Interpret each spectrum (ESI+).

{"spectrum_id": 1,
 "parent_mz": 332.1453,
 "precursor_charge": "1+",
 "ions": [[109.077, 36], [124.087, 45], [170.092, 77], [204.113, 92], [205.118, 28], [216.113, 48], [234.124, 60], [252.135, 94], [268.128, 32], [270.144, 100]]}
C13H22N3O7+; most likely C13H21N3O7 as [M+H]+. No structure assigned. (p = 0.95). Retention time: 764 s.
Assigned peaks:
- 124.087 C6H10N3+
- 170.092 C7H12N3O2+
- 204.113 C11H14N3O+
- 216.113 C12H14N3O+
- 234.124 C12H16N3O2+
- 252.135 C12H18N3O3+
- 270.144 C12H20N3O4+
Possible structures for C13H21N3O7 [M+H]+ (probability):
- Cn1cnc(CC(NCC(=O)C(O)C(O)C(O)CO)C(=O)O)c1 (in silico) 8%
- Cn1cnc(CC(NCC2(O)OC(CO)C(O)C2O)C(=O)O)c1 (in silico) 4%
- other 88%

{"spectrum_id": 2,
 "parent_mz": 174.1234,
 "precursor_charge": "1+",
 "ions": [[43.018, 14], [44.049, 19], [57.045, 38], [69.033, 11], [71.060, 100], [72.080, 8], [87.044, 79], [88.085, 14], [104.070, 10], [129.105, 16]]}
C7H16N3O2+; most likely C7H15N3O2 as [M+H]+. No structure assigned. Class: Carboxylic acids and derivatives. (p = 0.94). Retention time: 390 s.
Assigned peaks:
- 43.018 C2H3O+
- 44.049 C2H6N+
- 57.045 C2H5N2+
- 69.033 C4H5O+
- 71.060 C3H7N2+
- 87.044 C4H7O2+
Possible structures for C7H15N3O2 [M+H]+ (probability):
- CN=C(NC)NCCCC(=O)O (in silico) 21%
- other 79%

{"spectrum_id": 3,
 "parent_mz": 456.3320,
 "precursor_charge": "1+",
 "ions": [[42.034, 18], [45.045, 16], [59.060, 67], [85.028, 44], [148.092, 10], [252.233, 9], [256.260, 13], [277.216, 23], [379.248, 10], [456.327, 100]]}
[M+H]+ of CAR 18:2;O2, C25H45NO6 (rule-based lipid annotation). Retention time: 295 s.
Assigned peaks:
- 42.034 C2H4N+
- 85.028 C4H5O2+
- 277.216 C18H29O2+
- 379.248 C22H35O5+
- 456.327 precursor

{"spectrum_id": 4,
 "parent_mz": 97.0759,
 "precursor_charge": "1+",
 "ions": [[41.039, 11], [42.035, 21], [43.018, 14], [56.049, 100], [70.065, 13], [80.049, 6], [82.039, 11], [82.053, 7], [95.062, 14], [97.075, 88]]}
Ion formula C5H9N2+; adduct and structure open. (p = 1.00). Retention time: 725 s.
Assigned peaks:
- 41.039 C3H5+
- 42.035 C2H4N+
- 56.049 C3H6N+
- 70.065 C4H8N+
- 80.049 C5H6N+
- 97.075 precursor

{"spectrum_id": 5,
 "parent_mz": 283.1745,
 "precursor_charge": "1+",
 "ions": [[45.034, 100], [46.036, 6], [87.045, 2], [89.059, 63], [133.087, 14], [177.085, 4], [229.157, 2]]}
Hexaethylene glycol, OCCOCCOCCOCCOCCOCCO or a close isomer (C12H26O7, [M+H]+). Class: Organooxygen compounds. (p = 0.95). Retention time: 315 s.
Assigned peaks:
- 45.034 C2H5O+
- 89.059 C4H9O2+
- 133.087 C6H13O3+
Possible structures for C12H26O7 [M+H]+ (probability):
- Hexaethylene glycol, OCCOCCOCCOCCOCCOCCO 48%
- other 52%

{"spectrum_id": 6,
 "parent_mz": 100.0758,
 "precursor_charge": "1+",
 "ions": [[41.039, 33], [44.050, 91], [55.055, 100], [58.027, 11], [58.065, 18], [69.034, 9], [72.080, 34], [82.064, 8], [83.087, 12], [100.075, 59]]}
C5H10NO+; most likely C5H9NO as [M+H]+. No structure assigned. (p = 0.98). Retention time: 1293 s.
Assigned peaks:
- 41.039 C3H5+
- 44.050 C2H6N+
- 55.055 C4H7+
- 58.065 C3H8N+
- 69.034 C4H5O+
- 72.080 C4H10N+
- 100.075 precursor

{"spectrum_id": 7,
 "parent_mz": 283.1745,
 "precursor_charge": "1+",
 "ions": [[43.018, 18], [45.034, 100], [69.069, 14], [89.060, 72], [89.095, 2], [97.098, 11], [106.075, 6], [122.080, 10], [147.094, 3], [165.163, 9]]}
Hexaethylene glycol, OCCOCCOCCOCCOCCOCCO or a close isomer (C12H26O7, [M+H]+). Class: Organooxygen compounds. (p = 0.91). Retention time: 802 s.
Assigned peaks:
- 43.018 C2H3O+
- 45.034 C2H5O+
- 89.060 C4H9O2+
Possible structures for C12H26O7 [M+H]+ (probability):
- Hexaethylene glycol, OCCOCCOCCOCCOCCOCCO 46%
- other 54%

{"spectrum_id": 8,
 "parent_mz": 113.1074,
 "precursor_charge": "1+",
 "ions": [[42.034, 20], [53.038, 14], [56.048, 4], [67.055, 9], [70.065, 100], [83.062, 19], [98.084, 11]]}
Ion formula C6H13N2+; adduct and structure open. (p = 1.00). Retention time: 596 s.
Assigned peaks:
- 42.034 C2H4N+
- 53.038 C4H5+
- 67.055 C5H7+
- 70.065 C4H8N+

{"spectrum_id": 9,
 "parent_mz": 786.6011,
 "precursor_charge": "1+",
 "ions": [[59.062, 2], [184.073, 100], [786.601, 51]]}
PC 36:2, C44H84NO8P, [M+H]+; phosphatidylcholine by its class-specific fragments. Retention time: 299 s.
Assigned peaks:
- 184.073 C5H15NO4P+
- 786.601 precursor

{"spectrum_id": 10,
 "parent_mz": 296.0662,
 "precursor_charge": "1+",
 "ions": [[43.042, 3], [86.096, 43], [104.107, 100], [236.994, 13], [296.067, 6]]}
Glycero-3-phosphocholine, C[N+](C)(C)CCOP(=O)([O-])OCC(O)CO; C8H20NO6P, [M+K]+. No standard was run. Class: Glycerophospholipids. (p = 0.95). Retention time: 727 s.
Assigned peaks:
- 86.096 C5H12N+
- 104.107 C5H14NO+ choline
- 296.067 precursor
Possible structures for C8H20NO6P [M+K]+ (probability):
- Glycero-3-phosphocholine, C[N+](C)(C)CCOP(=O)([O-])OCC(O)CO 95%
- other 5%

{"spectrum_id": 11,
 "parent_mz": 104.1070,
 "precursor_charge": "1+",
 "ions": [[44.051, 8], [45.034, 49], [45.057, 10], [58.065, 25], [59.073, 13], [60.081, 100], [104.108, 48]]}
Choline, C5H14NO, [M]+, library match (level 2). SMILES C[N+](C)(C)CCO. Belongs to Organic nitrogen compounds / Organonitrogen compounds. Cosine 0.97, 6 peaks. Retention time: 362 s.
Assigned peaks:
- 45.034 C2H5O+
- 58.065 C3H8N+ dimethyliminium
- 60.081 C3H10N+ protonated trimethylamine
- 104.108 precursor

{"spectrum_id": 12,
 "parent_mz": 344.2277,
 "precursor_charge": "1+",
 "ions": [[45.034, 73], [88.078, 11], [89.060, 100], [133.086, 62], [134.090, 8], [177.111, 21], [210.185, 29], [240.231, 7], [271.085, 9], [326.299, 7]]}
Ion formula C14H34NO8+; adduct and structure open. Class: Organooxygen compounds. (p = 0.99). Retention time: 429 s.
Assigned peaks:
- 45.034 C2H5O+
- 89.060 C4H9O2+
- 133.086 C6H13O3+
- 177.111 C8H17O4+
- 210.185 C13H24NO+

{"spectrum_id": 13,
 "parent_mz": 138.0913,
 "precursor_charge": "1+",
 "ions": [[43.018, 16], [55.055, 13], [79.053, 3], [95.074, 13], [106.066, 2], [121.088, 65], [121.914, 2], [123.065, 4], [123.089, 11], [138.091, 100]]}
Ion formula C8H12NO+; adduct and structure open. (p = 1.00). Retention time: 834 s.
Assigned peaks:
- 43.018 C2H3O+
- 55.055 C4H7+
- 121.088 C8H11N+•
- 138.091 precursor
Possible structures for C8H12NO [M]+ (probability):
- 1-hydroxy-3,4,5-trimethylpyridin-1-ium, Cc1c[n+](O)cc(C)c1C 10%
- 1-hydroxy-2,4,6-trimethylpyridin-1-ium, Cc1cc(C)[n+](O)c(C)c1 7%
- CCc1ccc(C)[n+](O)c1 (in silico) 5%
- 1-hydroxy-2,3,6-trimethylpyridin-1-ium, Cc1ccc(C)[n+](O)c1C 4%
- 1-hydroxy-2,3,4-trimethylpyridin-1-ium, Cc1cc[n+](O)c(C)c1C 4%
- other 70%

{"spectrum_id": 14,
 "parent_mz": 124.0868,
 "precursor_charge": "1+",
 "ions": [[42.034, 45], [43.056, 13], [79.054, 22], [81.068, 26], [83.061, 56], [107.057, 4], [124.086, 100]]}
Ion formula C6H10N3+; adduct and structure open. (p = 1.00). Retention time: 1040 s.
Assigned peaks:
- 42.034 C2H4N+
- 83.061 C4H7N2+
- 124.086 precursor

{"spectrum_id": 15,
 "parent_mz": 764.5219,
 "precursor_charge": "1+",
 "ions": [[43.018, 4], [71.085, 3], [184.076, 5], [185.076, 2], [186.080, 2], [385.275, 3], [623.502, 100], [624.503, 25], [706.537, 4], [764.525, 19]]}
Lipid: PE 38:6 (C43H74NO8P, [M+H]+). Only the total of carbons and double bonds is known. Retention time: 254 s.

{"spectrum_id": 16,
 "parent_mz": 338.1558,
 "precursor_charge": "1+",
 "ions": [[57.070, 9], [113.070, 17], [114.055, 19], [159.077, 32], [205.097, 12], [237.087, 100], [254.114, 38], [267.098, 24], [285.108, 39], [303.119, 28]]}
C12H24N3O8+; most likely C12H23N3O8 as [M+H]+. No structure assigned. (p = 0.95). Retention time: 796 s.
Assigned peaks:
- 57.070 C4H9+
- 114.055 C5H8NO2+
- 159.077 C6H11N2O3+
- 205.097 C11H13N2O2+
- 237.087 C11H13N2O4+
- 254.114 C11H16N3O4+
- 267.098 C12H15N2O5+
- 285.108 C12H17N2O6+
- 303.119 C12H19N2O7+
Possible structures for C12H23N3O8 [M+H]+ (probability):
- NC(=O)NCCCC(NCC(=O)C(O)C(O)C(O)CO)C(=O)O (in silico) 12%
- NC(=O)NCCCC(NCC1(O)OC(CO)C(O)C1O)C(=O)O (in silico) 3%
- other 85%

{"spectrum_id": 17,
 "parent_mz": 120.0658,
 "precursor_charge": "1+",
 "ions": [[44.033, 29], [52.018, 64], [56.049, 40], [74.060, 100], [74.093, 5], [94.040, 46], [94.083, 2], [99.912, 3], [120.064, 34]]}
C4H10NO3+; most likely C4H9NO3 as [M+H]+. No structure assigned. Class: Carboxylic acids and derivatives. (p = 0.96). Retention time: 655 s.
Assigned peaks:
- 52.018 C3H2N+
- 56.049 C3H6N+
- 74.060 C3H8NO+
Possible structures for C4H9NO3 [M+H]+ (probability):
- Homoserine, NC(CCO)C(=O)O 15%
- threonine, CC(O)C(N)C(=O)O 4%
- other 81%

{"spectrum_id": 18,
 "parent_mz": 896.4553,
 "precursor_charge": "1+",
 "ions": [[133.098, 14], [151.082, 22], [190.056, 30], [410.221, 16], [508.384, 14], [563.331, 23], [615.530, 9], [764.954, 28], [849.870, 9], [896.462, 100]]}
No confident match or formula. Retention time: 815 s.

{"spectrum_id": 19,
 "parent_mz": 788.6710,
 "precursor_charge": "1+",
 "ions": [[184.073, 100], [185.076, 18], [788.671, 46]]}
No confident match or formula. Retention time: 329 s.

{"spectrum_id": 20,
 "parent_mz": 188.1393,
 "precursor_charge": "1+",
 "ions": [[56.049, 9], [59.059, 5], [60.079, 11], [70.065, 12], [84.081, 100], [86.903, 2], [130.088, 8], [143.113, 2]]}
Ion formula C8H18N3O2+; adduct and structure open. Class: Carboxylic acids and derivatives. (p = 1.00). Retention time: 785 s.
Assigned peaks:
- 56.049 C3H6N+
- 70.065 C4H8N+
- 84.081 C5H10N+
Possible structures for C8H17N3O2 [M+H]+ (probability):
- NIL, CC(=N)NCCCCC(N)C(=O)O 21%
- other 79%

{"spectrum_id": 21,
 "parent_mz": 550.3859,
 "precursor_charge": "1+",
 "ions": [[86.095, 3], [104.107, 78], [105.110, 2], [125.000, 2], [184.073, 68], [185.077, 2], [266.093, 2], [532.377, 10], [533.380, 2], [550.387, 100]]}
Fragments are those of a lysophosphatidylcholine. Mass fits LPC 20:1, C28H56NO7P, as [M+H]+. Retention time: 349 s.
Assigned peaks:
- 104.107 C5H14NO+
- 184.073 C5H15NO4P+
- 532.377 C28H55NO6P+
- 550.387 precursor

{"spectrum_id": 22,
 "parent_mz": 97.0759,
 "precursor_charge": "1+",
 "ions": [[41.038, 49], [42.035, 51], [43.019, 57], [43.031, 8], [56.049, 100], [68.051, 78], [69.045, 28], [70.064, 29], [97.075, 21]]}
Ion formula C5H9N2+; adduct and structure open. (p = 1.00). Retention time: 591 s.
Assigned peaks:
- 41.038 C3H5+
- 56.049 C3H6N+
- 69.045 C3H5N2+
- 70.064 C4H8N+
- 97.075 precursor

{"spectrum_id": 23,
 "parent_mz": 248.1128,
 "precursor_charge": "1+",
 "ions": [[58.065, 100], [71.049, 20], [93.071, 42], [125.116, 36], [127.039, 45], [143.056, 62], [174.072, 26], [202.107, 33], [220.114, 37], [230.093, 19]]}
Ion formula C10H18NO6+; adduct and structure open. (p = 0.98). Retention time: 710 s.
Assigned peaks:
- 58.065 C3H8N+
- 71.049 C4H7O+
- 93.071 C7H9+
- 127.039 C6H7O3+
- 202.107 C9H16NO4+

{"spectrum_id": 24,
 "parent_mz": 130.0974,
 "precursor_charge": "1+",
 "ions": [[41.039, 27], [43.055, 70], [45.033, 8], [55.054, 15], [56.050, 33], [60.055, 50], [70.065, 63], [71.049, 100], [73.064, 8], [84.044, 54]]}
C5H12N3O+; most likely C5H11N3O as [M+H]+. No structure assigned. (p = 0.93). Retention time: 806 s.
Assigned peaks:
- 41.039 C3H5+
- 43.055 C3H7+
- 55.054 C4H7+
- 56.050 C3H6N+
- 70.065 C4H8N+
- 71.049 C4H7O+
- 73.064 C4H9O+
- 84.044 C4H6NO+
Possible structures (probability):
- 4-guanidinobutanal, N=C(N)NCCCC=O as [M+H]+ 34%
- 1-(diaminomethylidene)pyrrolidin-1-ium-2-ol, NC(N)=[N+]1CCCC1O as [M+H]+ 11%
- other 55%

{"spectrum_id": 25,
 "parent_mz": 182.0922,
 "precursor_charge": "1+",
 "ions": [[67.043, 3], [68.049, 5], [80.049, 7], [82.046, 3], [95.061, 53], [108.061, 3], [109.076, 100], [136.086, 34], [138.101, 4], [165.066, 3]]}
C8H12N3O2+; most likely C8H11N3O2 as [M+H]+. No structure assigned. Class: Carboxylic acids and derivatives. (p = 0.97). Retention time: 720 s.
Assigned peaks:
- 68.049 C4H6N+
- 80.049 C5H6N+
- 95.061 C5H7N2+
- 109.076 C6H9N2+
Possible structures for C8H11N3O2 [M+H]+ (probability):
- CC1NC(C(=O)O)Cc2[nH]cnc21 36%
- CC1(C(=O)O)Cc2nc[nH]c2CN1 10%
- CC1(C(=O)O)NCCc2[nH]cnc21 4%
- Cn1cnc2c1CC(C(=O)O)NC2 3%
- other 47%

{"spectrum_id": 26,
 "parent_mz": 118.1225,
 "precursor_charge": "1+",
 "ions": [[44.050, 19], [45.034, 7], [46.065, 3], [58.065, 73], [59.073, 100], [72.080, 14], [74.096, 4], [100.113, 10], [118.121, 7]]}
Ion formula C6H16NO+; adduct and structure open. Class: Organonitrogen compounds. (p = 1.00). Retention time: 887 s.
Assigned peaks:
- 44.050 C2H6N+
- 45.034 C2H5O+
- 58.065 C3H8N+
- 72.080 C4H10N+
- 118.121 precursor

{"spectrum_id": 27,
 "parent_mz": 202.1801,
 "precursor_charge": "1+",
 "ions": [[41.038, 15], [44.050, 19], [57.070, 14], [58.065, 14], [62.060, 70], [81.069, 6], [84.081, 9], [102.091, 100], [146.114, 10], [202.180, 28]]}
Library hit: 4-Hydroxy-1-(2-hydroxyethyl)-2,2,6,6-tetramethylpiperidine; C11H23NO2; [M+H]+; C1C(O)CC(C)(C)N(CCO)C1(C)C. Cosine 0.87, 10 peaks. Retention time: 304 s.
Assigned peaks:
- 41.038 C3H5+
- 44.050 C2H6N+
- 57.070 C4H9+
- 58.065 C3H8N+
- 62.060 C2H8NO+
- 81.069 C6H9+
- 84.081 C5H10N+ tetrahydropyridinium (piperidine type)
- 102.091 C5H12NO+
- 202.180 precursor

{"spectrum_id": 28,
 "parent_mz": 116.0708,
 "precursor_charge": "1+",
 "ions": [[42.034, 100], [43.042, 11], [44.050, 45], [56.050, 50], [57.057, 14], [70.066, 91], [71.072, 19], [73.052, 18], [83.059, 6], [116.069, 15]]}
Ion formula C5H10NO2+; adduct and structure open. (p = 1.00). Retention time: 859 s.
Assigned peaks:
- 42.034 C2H4N+
- 44.050 C2H6N+
- 56.050 C3H6N+

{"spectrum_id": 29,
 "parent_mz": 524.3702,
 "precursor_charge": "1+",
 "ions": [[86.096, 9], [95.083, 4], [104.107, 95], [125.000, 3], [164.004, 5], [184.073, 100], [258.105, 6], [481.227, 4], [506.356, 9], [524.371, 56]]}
lysophosphatidylcholine; LPC 18:0; C26H54NO7P; [M+H]+. Retention time: 370 s.
Assigned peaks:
- 86.096 C5H12N+
- 104.107 C5H14NO+
- 184.073 C5H15NO4P+
- 524.371 precursor

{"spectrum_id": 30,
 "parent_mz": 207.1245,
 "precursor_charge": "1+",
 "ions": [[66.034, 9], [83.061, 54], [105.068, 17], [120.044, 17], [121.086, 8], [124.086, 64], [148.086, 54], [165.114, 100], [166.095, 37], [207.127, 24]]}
Ion formula C10H15N4O+; adduct and structure open. (p = 1.00). Retention time: 401 s.
Assigned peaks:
- 66.034 C4H4N+
- 83.061 C4H7N2+
- 120.044 C7H6NO+
- 124.086 C6H10N3+
- 148.086 C8H10N3+
- 165.114 C8H13N4+

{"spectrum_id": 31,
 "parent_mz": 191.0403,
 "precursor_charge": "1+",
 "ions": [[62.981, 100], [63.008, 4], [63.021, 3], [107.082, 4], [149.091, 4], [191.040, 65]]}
Unknown. Retention time: 716 s.

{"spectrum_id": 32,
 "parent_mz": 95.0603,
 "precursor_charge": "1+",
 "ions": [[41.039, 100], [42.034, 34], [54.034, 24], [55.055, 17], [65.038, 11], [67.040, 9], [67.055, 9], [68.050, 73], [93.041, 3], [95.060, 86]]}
C5H7N2+; most likely C5H6N2 as [M+H]+. No structure assigned. (p = 0.99). Retention time: 784 s.
Assigned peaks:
- 41.039 C3H5+
- 42.034 C2H4N+
- 54.034 C3H4N+
- 55.055 C4H7+
- 68.050 C4H6N+
- 95.060 precursor

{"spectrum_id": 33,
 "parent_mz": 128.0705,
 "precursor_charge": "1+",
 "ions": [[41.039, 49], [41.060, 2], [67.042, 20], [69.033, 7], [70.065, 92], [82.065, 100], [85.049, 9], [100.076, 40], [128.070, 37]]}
Ion formula C6H10NO2+; adduct and structure open. (p = 1.00). Retention time: 469 s.
Assigned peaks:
- 41.039 C3H5+
- 69.033 C4H5O+
- 70.065 C4H8N+
- 82.065 C5H8N+
- 100.076 C5H10NO+
- 128.070 precursor

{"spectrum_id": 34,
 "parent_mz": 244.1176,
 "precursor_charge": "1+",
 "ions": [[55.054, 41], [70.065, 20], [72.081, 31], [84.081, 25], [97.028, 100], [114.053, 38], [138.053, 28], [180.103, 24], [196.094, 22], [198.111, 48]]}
Ion formula C11H18NO5+; adduct and structure open. (p = 0.92). Retention time: 629 s.
Assigned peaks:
- 55.054 C4H7+
- 70.065 C4H8N+
- 72.081 C4H10N+
- 84.081 C5H10N+
- 97.028 C5H5O2+

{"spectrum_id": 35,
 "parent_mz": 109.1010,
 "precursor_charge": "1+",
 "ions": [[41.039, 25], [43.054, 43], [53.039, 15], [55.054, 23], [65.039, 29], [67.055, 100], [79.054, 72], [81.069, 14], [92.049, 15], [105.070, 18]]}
Ion formula C8H13+; adduct and structure open. (p = 0.99). Retention time: 1273 s.
Assigned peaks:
- 41.039 C3H5+
- 43.054 C3H7+
- 53.039 C4H5+
- 55.054 C4H7+
- 65.039 C5H5+
- 67.055 C5H7+
- 79.054 C6H7+
- 81.069 C6H9+

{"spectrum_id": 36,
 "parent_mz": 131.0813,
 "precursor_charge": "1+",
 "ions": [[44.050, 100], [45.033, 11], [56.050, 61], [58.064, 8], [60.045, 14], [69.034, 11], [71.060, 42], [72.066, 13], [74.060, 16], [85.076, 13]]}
C5H11N2O2+; most likely C5H10N2O2 as [M+H]+. No structure assigned. Class: Carboxylic acids and derivatives. (p = 0.95). Retention time: 850 s.
Assigned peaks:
- 44.050 C2H6N+
- 45.033 C2H5O+
- 56.050 C3H6N+
- 60.045 C2H6NO+
- 69.034 C4H5O+
- 71.060 C3H7N2+
- 74.060 C3H8NO+
- 85.076 C4H9N2+
Possible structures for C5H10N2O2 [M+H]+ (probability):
- 2-imidazolidin-1-ylacetic acid, O=C(O)CN1CCNC1 46%
- other 54%

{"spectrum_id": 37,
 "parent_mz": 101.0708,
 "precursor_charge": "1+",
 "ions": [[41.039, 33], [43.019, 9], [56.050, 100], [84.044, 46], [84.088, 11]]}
Ion formula C4H9N2O+; adduct and structure open. (p = 1.00). Retention time: 718 s.
Assigned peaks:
- 41.039 C3H5+
- 56.050 C3H6N+
- 84.044 C4H6NO+

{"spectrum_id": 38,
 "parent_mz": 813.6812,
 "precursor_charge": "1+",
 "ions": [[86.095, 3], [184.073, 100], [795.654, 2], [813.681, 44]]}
Lipid: SM 42:2;O2 (C47H93N2O6P, [M+H]+). Retention time: 273 s.
Assigned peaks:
- 184.073 C5H15NO4P+
- 813.681 precursor

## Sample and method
Sample origin: Homo sapiens
Acquired on: 6545 Q-TOF LC/MS
This injection: dose: 2 uL injection
Title: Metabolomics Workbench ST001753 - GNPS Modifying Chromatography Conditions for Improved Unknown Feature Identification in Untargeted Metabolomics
